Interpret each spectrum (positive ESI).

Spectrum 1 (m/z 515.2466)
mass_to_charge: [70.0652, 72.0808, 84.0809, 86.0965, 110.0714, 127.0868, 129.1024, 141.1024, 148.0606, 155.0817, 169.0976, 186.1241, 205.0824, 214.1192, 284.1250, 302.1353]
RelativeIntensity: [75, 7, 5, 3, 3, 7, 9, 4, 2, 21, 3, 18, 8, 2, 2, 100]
Ion C21H35N6O9+, likely [M+H]+ of C21H34N6O9; structure open. (p = 0.99). RT 1.9 min.
Structure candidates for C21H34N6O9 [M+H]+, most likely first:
- CC(C)C(NC(=O)C(N)CC(N)=O)C(=O)N1CCCC1C(=O)NCC(=O)NC(CCC(=O)O)C(=O)O (in silico) 21%
- something else 79%
Annotated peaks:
- m/z 70.0652 C4H8N+
- m/z 72.0808 C4H10N+
- m/z 84.0809 C5H10N+
- m/z 127.0868 C6H11N2O+
- m/z 129.1024 C6H13N2O+
- m/z 155.0817 C7H11N2O2+
- m/z 186.1241 C8H16N3O2+
- m/z 205.0824 C7H13N2O5+
- m/z 302.1353 C12H20N3O6+

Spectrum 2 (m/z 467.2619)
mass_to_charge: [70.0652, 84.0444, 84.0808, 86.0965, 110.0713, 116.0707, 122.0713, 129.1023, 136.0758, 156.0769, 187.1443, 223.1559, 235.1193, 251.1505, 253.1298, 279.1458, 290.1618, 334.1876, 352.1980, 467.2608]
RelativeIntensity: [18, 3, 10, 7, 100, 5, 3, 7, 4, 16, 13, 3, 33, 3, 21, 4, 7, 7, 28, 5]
Ion C21H35N6O6+, likely [M+H]+ of C21H34N6O6; structure open. Likely class: Polypeptides. (p = 0.98). RT 1.8 min.
Structure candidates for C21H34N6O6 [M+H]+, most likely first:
- CC(C)CC(N)C(=O)NC(C(=O)NC(Cc1cnc[nH]1)C(=O)N1CCCC1C(=O)O)C(C)O (in silico) 8%
- CCC(C)C(N)C(=O)NC(C(=O)NC(Cc1cnc[nH]1)C(=O)N1CCCC1C(=O)O)C(C)O (in silico) 4%
- something else 88%
Annotated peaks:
- m/z 70.0652 C4H8N+
- m/z 84.0808 C5H10N+
- m/z 86.0965 C5H12N+
- m/z 110.0713 C5H8N3+
- m/z 116.0707 C5H10NO2+
- m/z 129.1023 C6H13N2O+
- m/z 156.0769 C6H10N3O2+
- m/z 187.1443 C9H19N2O2+
- m/z 235.1193 C11H15N4O2+
- m/z 253.1298 C11H17N4O3+
- m/z 290.1618 C14H20N5O2+ loss of C7H15NO4
- m/z 334.1876 C16H24N5O3+ loss of C5H11NO3
- m/z 352.1980 C16H26N5O4+ loss of C5H9NO2
- m/z 467.2608 C21H35N6O6+ precursor

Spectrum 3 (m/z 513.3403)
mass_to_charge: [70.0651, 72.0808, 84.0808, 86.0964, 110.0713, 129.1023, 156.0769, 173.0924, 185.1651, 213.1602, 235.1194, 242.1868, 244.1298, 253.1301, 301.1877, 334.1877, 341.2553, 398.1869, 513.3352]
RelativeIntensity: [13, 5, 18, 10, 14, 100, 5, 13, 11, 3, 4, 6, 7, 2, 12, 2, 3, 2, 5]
Ion C24H45N6O6+, likely [M+H]+ of C24H44N6O6; structure open. (p = 0.99). RT 1.8 min.
Annotated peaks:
- m/z 70.0651 C4H8N+
- m/z 72.0808 C4H10N+
- m/z 84.0808 C5H10N+
- m/z 86.0964 C5H12N+
- m/z 110.0713 C5H8N3+
- m/z 129.1023 C6H13N2O+
- m/z 156.0769 C6H10N3O2+
- m/z 173.0924 C7H13N2O3+
- m/z 185.1651 C10H21N2O+
- m/z 235.1194 C11H15N4O2+
- m/z 242.1868 C12H24N3O2+
- m/z 244.1298 C10H18N3O4+
- m/z 301.1877 C13H25N4O4+
- m/z 513.3352 C24H45N6O6+ precursor

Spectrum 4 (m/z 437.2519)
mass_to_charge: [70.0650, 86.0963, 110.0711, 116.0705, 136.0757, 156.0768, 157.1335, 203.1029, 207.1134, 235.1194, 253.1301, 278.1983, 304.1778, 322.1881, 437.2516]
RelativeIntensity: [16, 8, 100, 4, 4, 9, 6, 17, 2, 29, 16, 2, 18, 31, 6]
Ion C20H33N6O5+, likely [M+H]+ of C20H32N6O5; structure open. (p = 1.00). RT 1.7 min.
Structure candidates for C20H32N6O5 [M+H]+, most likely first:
- CC(C)CC(NC(=O)C(C)N)C(=O)NC(Cc1cnc[nH]1)C(=O)N1CCCC1C(=O)O (in silico) 15%
- something else 85%
Annotated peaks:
- m/z 70.0650 C4H8N+
- m/z 86.0963 C5H12N+
- m/z 110.0711 C5H8N3+
- m/z 116.0705 C5H10NO2+
- m/z 156.0768 C6H10N3O2+
- m/z 157.1335 C8H17N2O+
- m/z 203.1029 C8H15N2O4+
- m/z 235.1194 C11H15N4O2+
- m/z 253.1301 C11H17N4O3+ loss of C9H16N2O2
- m/z 304.1778 C15H22N5O2+ loss of C5H11NO3
- m/z 322.1881 C15H24N5O3+ loss of C5H9NO2
- m/z 437.2516 C20H33N6O5+ precursor

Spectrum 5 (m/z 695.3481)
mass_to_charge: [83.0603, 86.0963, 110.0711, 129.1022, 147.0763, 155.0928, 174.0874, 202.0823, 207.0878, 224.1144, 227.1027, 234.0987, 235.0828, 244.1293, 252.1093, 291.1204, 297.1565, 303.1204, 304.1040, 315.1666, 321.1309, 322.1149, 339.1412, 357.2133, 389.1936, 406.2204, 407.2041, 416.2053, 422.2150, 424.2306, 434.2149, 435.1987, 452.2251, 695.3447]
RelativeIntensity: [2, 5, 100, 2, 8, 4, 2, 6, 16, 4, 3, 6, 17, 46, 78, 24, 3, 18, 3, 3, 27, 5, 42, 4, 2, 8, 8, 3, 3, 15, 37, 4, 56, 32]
Ion C29H47N10O10+, likely [M+H]+ of C29H46N10O10; structure open. (p = 1.00). RT 1.7 min.
Annotated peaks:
- m/z 86.0963 C5H12N+
- m/z 110.0711 C5H8N3+
- m/z 147.0763 C5H11N2O3+
- m/z 202.0823 C7H12N3O4+
- m/z 207.0878 C9H11N4O2+
- m/z 224.1144 C9H14N5O2+
- m/z 234.0987 C10H12N5O2+
- m/z 235.0828 C10H11N4O3+
- m/z 244.1293 C10H18N3O4+
- m/z 252.1093 C10H14N5O3+
- m/z 291.1204 C12H15N6O3+
- m/z 303.1204 C13H15N6O3+
- m/z 695.3447 C29H47N10O10+ precursor

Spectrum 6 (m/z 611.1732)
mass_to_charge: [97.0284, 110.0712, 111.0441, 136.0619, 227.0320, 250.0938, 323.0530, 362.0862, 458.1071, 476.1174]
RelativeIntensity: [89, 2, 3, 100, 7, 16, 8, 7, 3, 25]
Ion C21H28N10O10P+, likely [M+H]+ of C21H27N10O10P; structure open. (p = 0.98). RT 1.7 min.
Annotated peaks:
- m/z 97.0284 C5H5O2+
- m/z 136.0619 C5H6N5+
- m/z 250.0938 C10H12N5O3+

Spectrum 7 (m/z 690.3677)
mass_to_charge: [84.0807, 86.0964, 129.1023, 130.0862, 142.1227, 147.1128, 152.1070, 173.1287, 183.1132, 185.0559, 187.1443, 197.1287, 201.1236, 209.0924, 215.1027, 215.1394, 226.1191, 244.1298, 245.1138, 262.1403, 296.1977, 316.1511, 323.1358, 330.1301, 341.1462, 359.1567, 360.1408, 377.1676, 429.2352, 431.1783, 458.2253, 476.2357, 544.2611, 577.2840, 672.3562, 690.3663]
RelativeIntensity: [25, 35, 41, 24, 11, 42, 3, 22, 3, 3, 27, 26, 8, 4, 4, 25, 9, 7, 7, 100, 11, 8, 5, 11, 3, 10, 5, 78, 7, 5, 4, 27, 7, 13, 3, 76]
Ion C29H52N7O12+, likely [M+H]+ of C29H51N7O12; structure open. (p = 0.98). RT 1.9 min.
Annotated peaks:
- m/z 84.0807 C5H10N+
- m/z 86.0964 C5H12N+
- m/z 129.1023 C6H13N2O+
- m/z 130.0862 C6H12NO2+
- m/z 142.1227 C8H16NO+
- m/z 147.1128 C6H15N2O2+
- m/z 173.1287 C8H17N2O2+
- m/z 187.1443 C9H19N2O2+
- m/z 197.1287 C10H17N2O2+
- m/z 201.1236 C9H17N2O3+
- m/z 209.0924 C10H13N2O3+
- m/z 215.1027 C9H15N2O4+
- m/z 215.1394 C10H19N2O3+
- m/z 226.1191 C10H16N3O3+
- m/z 296.1977 C15H26N3O3+
- m/z 323.1358 C14H19N4O5+
- m/z 377.1676 C14H25N4O8+
- m/z 431.1783 C17H27N4O9+
- m/z 476.2357 C19H34N5O9+
- m/z 544.2611 C23H38N5O10+ loss of C6H14N2O2
- m/z 577.2840 C23H41N6O11+ loss of C6H11NO
- m/z 690.3663 C29H52N7O12+ precursor

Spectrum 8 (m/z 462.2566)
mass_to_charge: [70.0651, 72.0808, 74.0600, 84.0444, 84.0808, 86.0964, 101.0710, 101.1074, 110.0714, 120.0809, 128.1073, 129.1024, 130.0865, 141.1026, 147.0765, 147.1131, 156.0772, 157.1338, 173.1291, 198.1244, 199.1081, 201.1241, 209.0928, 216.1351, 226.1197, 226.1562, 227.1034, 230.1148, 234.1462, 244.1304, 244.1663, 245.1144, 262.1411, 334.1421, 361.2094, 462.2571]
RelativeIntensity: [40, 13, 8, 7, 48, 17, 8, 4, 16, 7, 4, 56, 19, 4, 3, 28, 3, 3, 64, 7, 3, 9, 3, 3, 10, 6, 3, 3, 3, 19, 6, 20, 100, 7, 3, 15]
Ion C19H36N5O8+, likely [M+H]+ of C19H35N5O8; structure open. (p = 0.96). RT 1.9 min.
Structure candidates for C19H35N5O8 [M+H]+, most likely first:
- CC(C)CC(NC(=O)C(N)CO)C(=O)NC(CC(=O)O)C(=O)NC(CCCCN)C(=O)O (in silico) 8%
- CCC(C)C(NC(=O)C(N)CO)C(=O)NC(CC(=O)O)C(=O)NC(CCCCN)C(=O)O (in silico) 5%
- something else 87%
Annotated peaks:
- m/z 70.0651 C4H8N+
- m/z 72.0808 C4H10N+
- m/z 74.0600 C3H8NO+
- m/z 84.0444 C4H6NO+
- m/z 84.0808 C5H10N+
- m/z 86.0964 C5H12N+
- m/z 101.0710 C4H9N2O+
- m/z 101.1074 C5H13N2+
- m/z 110.0714 C5H8N3+
- m/z 120.0809 C8H10N+
- m/z 129.1024 C6H13N2O+
- m/z 130.0865 C6H12NO2+
- m/z 147.1131 C6H15N2O2+
- m/z 173.1291 C8H17N2O2+
- m/z 198.1244 C9H16N3O2+
- m/z 201.1241 C9H17N2O3+
- m/z 226.1197 C10H16N3O3+
- m/z 244.1663 C11H22N3O3+
- m/z 245.1144 C10H17N2O5+
- m/z 462.2571 C19H36N5O8+ precursor

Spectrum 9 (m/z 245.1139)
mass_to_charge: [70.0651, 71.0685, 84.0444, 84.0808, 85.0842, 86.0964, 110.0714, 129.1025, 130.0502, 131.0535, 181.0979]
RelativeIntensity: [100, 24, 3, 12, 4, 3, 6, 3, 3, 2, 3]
Level 3: related to the [M+H]+ ion of Leu-Glu, CC(C)CC(N)C(=O)NC(CCC(=O)O)C(=O)O, with -CH4 (-16.0313 Da). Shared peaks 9, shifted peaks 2. Formula C10H16N2O5, [M+H]+. The formula is firmer than the structure. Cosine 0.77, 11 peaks. Possibly an in-source product of scan 8. RT 1.9 min.
Annotated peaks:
- m/z 70.0651 C4H8N+ loss of C6H9NO5
- m/z 84.0444 C4H6NO+ loss of C6H11NO4
- m/z 84.0808 C5H10N+ loss of C5H7NO5
- m/z 86.0964 C5H12N+ loss of C5H5NO5
- m/z 129.1025 C6H13N2O+ loss of C4H4O4
- m/z 130.0502 C5H8NO3+ loss of C5H9NO2

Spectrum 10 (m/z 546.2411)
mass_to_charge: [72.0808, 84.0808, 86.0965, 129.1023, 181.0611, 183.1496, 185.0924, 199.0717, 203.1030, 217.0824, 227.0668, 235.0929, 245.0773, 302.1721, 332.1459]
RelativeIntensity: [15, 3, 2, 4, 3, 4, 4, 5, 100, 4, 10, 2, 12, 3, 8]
Ion C22H36N5O11+, likely [M+H]+ of C22H35N5O11; structure open. (p = 0.96). RT 1.8 min.
Structure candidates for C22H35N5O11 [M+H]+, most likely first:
- CC(C)C(NC(=O)C(CC(=O)O)NC(=O)C(N)CCC(=O)O)C(=O)N1CCCC1C(=O)NC(CO)C(=O)O (in silico) 9%
- CC(C)C(NC(=O)C(CCC(=O)O)NC(=O)C(N)CC(=O)O)C(=O)N1CCCC1C(=O)NC(CO)C(=O)O (in silico) 6%
- something else 85%
Annotated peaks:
- m/z 72.0808 C4H10N+
- m/z 183.1496 C10H19N2O+
- m/z 185.0924 C8H13N2O3+
- m/z 199.0717 C8H11N2O4+
- m/z 203.1030 C8H15N2O4+
- m/z 227.0668 C9H11N2O5+
- m/z 245.0773 C9H13N2O6+
- m/z 332.1459 C13H22N3O7+

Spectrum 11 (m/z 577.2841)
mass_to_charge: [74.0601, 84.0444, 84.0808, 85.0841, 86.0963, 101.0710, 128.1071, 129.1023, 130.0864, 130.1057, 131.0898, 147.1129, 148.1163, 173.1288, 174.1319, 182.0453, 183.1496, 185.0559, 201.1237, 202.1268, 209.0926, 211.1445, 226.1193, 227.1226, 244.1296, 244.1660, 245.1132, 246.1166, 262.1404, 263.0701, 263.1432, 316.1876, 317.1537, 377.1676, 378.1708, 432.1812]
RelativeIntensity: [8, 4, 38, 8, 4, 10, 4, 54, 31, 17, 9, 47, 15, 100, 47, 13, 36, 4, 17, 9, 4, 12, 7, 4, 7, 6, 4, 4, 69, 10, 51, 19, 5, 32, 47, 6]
Ion C23H41N6O11+, likely [M+H]+ of C23H40N6O11; structure open. Likely class: Carboxylic acids and derivatives. (p = 0.93). RT 1.9 min.
Structure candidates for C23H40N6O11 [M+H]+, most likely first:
- CC(C)C(NC(=O)C(N)C(C)O)C(=O)NC(CC(=O)O)C(=O)NC(CC(=O)O)C(=O)NC(CCCCN)C(=O)O (in silico) 13%
- something else 87%
Annotated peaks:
- m/z 74.0601 C3H8NO+
- m/z 84.0808 C5H10N+
- m/z 86.0963 C5H12N+
- m/z 101.0710 C4H9N2O+
- m/z 128.1071 C7H14NO+
- m/z 129.1023 C6H13N2O+
- m/z 130.0864 C6H12NO2+
- m/z 147.1129 C6H15N2O2+
- m/z 173.1288 C8H17N2O2+
- m/z 183.1496 C10H19N2O+
- m/z 201.1237 C9H17N2O3+
- m/z 211.1445 C11H19N2O2+
- m/z 226.1193 C10H16N3O3+
- m/z 244.1296 C10H18N3O4+
- m/z 244.1660 C11H22N3O3+
- m/z 245.1132 C10H17N2O5+
- m/z 262.1404 C10H20N3O5+
- m/z 263.0701 C17H11O3+
- m/z 263.1432 C19H19O+
- m/z 316.1876 C14H26N3O5+
- m/z 377.1676 C14H25N4O8+

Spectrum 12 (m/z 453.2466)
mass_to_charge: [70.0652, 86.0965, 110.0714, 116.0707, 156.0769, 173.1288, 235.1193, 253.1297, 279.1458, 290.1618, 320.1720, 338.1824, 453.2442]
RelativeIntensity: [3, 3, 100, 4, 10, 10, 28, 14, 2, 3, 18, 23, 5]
Ion C20H33N6O6+, likely [M+H]+ of C20H32N6O6; structure open. Likely class: Polypeptides. (p = 1.00). RT 1.7 min.
Annotated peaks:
- m/z 110.0714 C5H8N3+
- m/z 116.0707 C5H10NO2+
- m/z 156.0769 C6H10N3O2+
- m/z 173.1288 C8H17N2O2+
- m/z 235.1193 C11H15N4O2+
- m/z 253.1297 C11H17N4O3+
- m/z 320.1720 C15H22N5O3+ loss of C5H11NO3
- m/z 338.1824 C15H24N5O4+ loss of C5H9NO2
- m/z 453.2442 C20H33N6O6+ precursor

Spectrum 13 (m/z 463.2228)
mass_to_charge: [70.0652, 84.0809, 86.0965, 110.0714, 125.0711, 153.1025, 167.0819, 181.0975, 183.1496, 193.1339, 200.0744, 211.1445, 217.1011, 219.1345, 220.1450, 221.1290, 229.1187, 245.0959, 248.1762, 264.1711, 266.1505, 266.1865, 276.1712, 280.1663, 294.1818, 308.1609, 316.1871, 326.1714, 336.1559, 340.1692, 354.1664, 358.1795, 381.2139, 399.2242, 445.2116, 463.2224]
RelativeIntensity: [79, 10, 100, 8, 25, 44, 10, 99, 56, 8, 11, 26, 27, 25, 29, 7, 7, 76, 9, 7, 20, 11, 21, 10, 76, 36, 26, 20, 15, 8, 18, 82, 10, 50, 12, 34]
Ion C19H35N4O7S+, likely [M+H]+ of C19H34N4O7S; structure open. (p = 0.99). RT 1.8 min.
Structure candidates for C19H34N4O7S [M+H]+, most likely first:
- CCC(C)C(NC(=O)C1CCCN1C(=O)C(N)CCS(C)=O)C(=O)NC(CO)C(=O)O (in silico) 16%
- something else 84%
Annotated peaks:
- m/z 70.0652 C4H8N+
- m/z 84.0809 C5H10N+
- m/z 86.0965 C5H12N+
- m/z 110.0714 C5H8N3+
- m/z 125.0711 C6H9N2O+
- m/z 153.1025 C8H13N2O+
- m/z 167.0819 C8H11N2O2+
- m/z 181.0975 C9H13N2O2+
- m/z 183.1496 C10H19N2O+
- m/z 193.1339 C11H17N2O+
- m/z 200.0744 C9H14NO2S+
- m/z 211.1445 C11H19N2O2+
- m/z 219.1345 C9H19N2O4+
- m/z 220.1450 C12H18N3O+
- m/z 221.1290 C12H17N2O2+
- m/z 229.1187 C10H17N2O4+
- m/z 248.1762 C14H22N3O+
- m/z 264.1711 C14H22N3O2+ loss of C5H13NO5S
- m/z 266.1505 C13H20N3O3+ loss of C6H15NO4S
- m/z 266.1865 C14H24N3O2+ loss of C5H11NO5S
- m/z 276.1712 C15H22N3O2+ loss of C4H13NO5S
- m/z 280.1663 C14H22N3O3+ loss of C5H13NO4S
- m/z 294.1818 C15H24N3O3+ loss of C4H11NO4S
- m/z 308.1609 C15H22N3O4+ loss of C4H13NO3S
- m/z 316.1871 C14H26N3O5+ loss of C5H9NO2S
- m/z 326.1714 C15H24N3O5+ loss of C4H11NO2S
- m/z 336.1559 C16H22N3O5+ loss of C3H13NO2S
- m/z 340.1692 C16H26N3O3S+ loss of C3H9NO4
- m/z 354.1664 C16H24N3O6+ loss of C3H11NOS
- m/z 358.1795 C16H28N3O4S+ loss of C3H7NO3
- m/z 381.2139 C18H29N4O5+ loss of CH6O2S
- m/z 399.2242 C18H31N4O6+ loss of CH4OS
- m/z 445.2116 C19H33N4O6S+ loss of H2O
- m/z 463.2224 C19H35N4O7S+ precursor

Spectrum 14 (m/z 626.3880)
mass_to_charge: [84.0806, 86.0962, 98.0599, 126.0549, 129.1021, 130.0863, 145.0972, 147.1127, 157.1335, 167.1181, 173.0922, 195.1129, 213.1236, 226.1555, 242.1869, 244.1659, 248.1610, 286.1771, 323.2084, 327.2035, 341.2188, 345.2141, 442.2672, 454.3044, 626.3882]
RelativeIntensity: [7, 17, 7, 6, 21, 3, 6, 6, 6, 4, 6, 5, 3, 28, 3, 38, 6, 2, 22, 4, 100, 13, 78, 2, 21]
Ion C29H52N7O8+, likely [M+H]+ of C29H51N7O8; structure open. Likely class: Polypeptides. (p = 0.99). RT 1.7 min.
Annotated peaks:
- m/z 84.0806 C5H10N+
- m/z 86.0962 C5H12N+
- m/z 98.0599 C5H8NO+
- m/z 126.0549 C6H8NO2+
- m/z 129.1021 C6H13N2O+
- m/z 145.0972 C6H13N2O2+
- m/z 147.1127 C6H15N2O2+
- m/z 157.1335 C8H17N2O+
- m/z 173.0922 C7H13N2O3+
- m/z 195.1129 C10H15N2O2+
- m/z 226.1555 C11H20N3O2+
- m/z 244.1659 C11H22N3O3+
- m/z 323.2084 C16H27N4O3+
- m/z 345.2141 C15H29N4O5+
- m/z 442.2672 C20H36N5O6+ loss of C9H16N2O2
- m/z 626.3882 C29H52N7O8+ precursor

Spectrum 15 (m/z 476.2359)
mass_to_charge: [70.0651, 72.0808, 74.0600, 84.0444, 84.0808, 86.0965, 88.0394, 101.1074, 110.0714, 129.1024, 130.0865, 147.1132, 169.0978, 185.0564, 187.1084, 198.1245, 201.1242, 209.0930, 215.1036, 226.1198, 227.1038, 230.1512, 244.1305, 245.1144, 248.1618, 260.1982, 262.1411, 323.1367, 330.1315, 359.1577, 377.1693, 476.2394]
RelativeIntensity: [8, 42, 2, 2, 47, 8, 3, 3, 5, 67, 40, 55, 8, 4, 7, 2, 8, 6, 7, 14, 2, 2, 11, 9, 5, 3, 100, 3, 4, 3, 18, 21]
Ion C19H34N5O9+, likely [M+H]+ of C19H33N5O9; structure open. Likely class: Polypeptides. (p = 1.00). RT 2.0 min.
Structure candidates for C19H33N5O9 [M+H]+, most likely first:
- CC(C)C(N)C(=O)NC(CC(=O)O)C(=O)NC(CC(=O)O)C(=O)NC(CCCCN)C(=O)O (in silico) 19%
- something else 81%
Annotated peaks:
- m/z 70.0651 C4H8N+
- m/z 72.0808 C4H10N+
- m/z 84.0808 C5H10N+
- m/z 86.0965 C5H12N+
- m/z 110.0714 C5H8N3+
- m/z 129.1024 C6H13N2O+
- m/z 130.0865 C6H12NO2+
- m/z 147.1132 C6H15N2O2+
- m/z 169.0978 C8H13N2O2+
- m/z 187.1084 C8H15N2O3+
- m/z 201.1242 C9H17N2O3+
- m/z 209.0930 C10H13N2O3+
- m/z 215.1036 C9H15N2O4+
- m/z 245.1144 C10H17N2O5+
- m/z 476.2394 C19H34N5O9+ precursor

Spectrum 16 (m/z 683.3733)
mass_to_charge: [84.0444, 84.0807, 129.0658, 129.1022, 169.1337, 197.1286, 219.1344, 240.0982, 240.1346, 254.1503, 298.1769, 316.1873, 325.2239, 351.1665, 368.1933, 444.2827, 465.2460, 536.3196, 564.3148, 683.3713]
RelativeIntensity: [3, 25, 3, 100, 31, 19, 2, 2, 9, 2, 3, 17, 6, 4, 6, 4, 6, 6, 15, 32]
Ion C30H51N8O10+, likely [M+H]+ of C30H50N8O10; structure open. Likely class: Carboxylic acids and derivatives. (p = 0.91). RT 1.9 min.
Structure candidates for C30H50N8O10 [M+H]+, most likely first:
- CC(C)C(NC(=O)C1CCCN1C(=O)C(CCCCN)NC(=O)C(CCC(N)=O)NC(=O)C1CCC(=O)N1)C(=O)NC(C(=O)O)C(C)O (in silico) 15%
- something else 85%
Annotated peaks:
- m/z 84.0807 C5H10N+
- m/z 129.1022 C6H13N2O+
- m/z 169.1337 C9H17N2O+
- m/z 197.1286 C10H17N2O2+
- m/z 240.1346 C11H18N3O3+
- m/z 325.2239 C16H29N4O3+
- m/z 564.3148 C26H42N7O7+ loss of C4H9NO3
- m/z 683.3713 C30H51N8O10+ precursor

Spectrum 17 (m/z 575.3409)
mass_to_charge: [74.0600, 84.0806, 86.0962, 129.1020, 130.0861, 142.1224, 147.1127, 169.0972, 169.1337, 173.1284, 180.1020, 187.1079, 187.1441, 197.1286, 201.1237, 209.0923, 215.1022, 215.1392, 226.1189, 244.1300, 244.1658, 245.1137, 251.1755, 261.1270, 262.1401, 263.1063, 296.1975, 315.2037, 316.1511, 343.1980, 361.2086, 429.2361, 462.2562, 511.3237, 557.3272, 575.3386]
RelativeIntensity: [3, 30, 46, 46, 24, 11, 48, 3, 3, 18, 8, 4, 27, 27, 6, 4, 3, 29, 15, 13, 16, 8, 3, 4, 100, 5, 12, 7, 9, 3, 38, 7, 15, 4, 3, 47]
Ion C25H47N6O9+, likely [M+H]+ of C25H46N6O9; structure open. (p = 0.98). RT 1.7 min.
Annotated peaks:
- m/z 84.0806 C5H10N+
- m/z 86.0962 C5H12N+
- m/z 129.1020 C6H13N2O+
- m/z 130.0861 C6H12NO2+
- m/z 142.1224 C8H16NO+
- m/z 147.1127 C6H15N2O2+
- m/z 173.1284 C8H17N2O2+
- m/z 180.1020 C10H14NO2+
- m/z 187.1441 C9H19N2O2+
- m/z 197.1286 C10H17N2O2+
- m/z 201.1237 C9H17N2O3+
- m/z 209.0923 C10H13N2O3+
- m/z 215.1392 C10H19N2O3+
- m/z 226.1189 C10H16N3O3+
- m/z 244.1300 C10H18N3O4+
- m/z 244.1658 C11H22N3O3+
- m/z 261.1270 C19H17O+
- m/z 262.1401 C10H20N3O5+
- m/z 263.1063 C18H15O2+
- m/z 296.1975 C15H26N3O3+
- m/z 315.2037 C14H27N4O4+
- m/z 316.1511 C13H22N3O6+
- m/z 361.2086 C15H29N4O6+
- m/z 462.2562 C19H36N5O8+ loss of C6H11NO
- m/z 575.3386 C25H47N6O9+ precursor

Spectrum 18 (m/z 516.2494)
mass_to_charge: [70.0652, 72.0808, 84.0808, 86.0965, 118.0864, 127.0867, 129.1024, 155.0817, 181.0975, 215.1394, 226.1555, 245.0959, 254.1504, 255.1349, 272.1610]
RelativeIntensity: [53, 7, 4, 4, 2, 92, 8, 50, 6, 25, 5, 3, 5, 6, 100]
Ion formula C22H38N5O7S+; adduct and structure open. (p = 0.95). RT 1.7 min.
Annotated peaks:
- m/z 70.0652 C4H8N+
- m/z 72.0808 C4H10N+
- m/z 84.0808 C5H10N+
- m/z 127.0867 C6H11N2O+
- m/z 129.1024 C6H13N2O+
- m/z 155.0817 C7H11N2O2+
- m/z 181.0975 C9H13N2O2+
- m/z 215.1394 C10H19N2O3+
- m/z 226.1555 C11H20N3O2+
- m/z 254.1504 C12H20N3O3+
- m/z 255.1349 C12H19N2O4+
- m/z 272.1610 C12H22N3O4+

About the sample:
Organism: Escherichia coli
MS platform: Orbitrap ID-X
Preparation in this study: Culture extracts made by butanol extraction, XAD resin adsorption or methanol pellet extraction; non-targeted LC-MS/MS on an Orbitrap ID-X.
Medium: LB
Method: Orbitrap ID-X LC-MS/MS
Extract: XAD resin
Dataset: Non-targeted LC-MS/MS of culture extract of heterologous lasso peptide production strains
